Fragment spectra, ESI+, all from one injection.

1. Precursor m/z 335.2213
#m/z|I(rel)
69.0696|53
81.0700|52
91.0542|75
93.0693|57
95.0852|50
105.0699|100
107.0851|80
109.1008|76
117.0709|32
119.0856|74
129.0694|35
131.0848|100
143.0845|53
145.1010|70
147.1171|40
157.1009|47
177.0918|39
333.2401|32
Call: Assigned ions: 131.0848 C10H11+, 105.0699 C8H9+. Likely formula C20H30O4 ([M+H]+, ion C20H31O4+). Confidence 0.84. RT = 9.0 min

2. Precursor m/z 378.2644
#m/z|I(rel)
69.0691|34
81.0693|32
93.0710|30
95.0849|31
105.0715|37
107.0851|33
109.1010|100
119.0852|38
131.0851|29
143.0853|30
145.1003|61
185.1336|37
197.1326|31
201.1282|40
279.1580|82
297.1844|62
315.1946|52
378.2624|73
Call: Peaks explained: 297.1844 C20H25O2+, 279.1580 C16H23O4+, 109.1010 C8H13+. Composition C22H36NO4+; not identified further. Confidence 0.99. RT = 9.2 min

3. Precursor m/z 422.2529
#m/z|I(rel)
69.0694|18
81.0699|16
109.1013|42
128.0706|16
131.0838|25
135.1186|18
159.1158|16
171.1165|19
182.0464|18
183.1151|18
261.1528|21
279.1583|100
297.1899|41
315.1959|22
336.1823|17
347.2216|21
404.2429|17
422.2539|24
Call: Fragments: 347.2216 C21H31O4+, 315.1959 C20H27O3+, 279.1583 C16H23O4+, 109.1013 C8H13+. Composition C23H36NO6+; not identified further. Confidence 0.97. RT = 9.2 min

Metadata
Organism: Dictyotales
MS platform: UHPLC-ESI-MS qTof
Preparation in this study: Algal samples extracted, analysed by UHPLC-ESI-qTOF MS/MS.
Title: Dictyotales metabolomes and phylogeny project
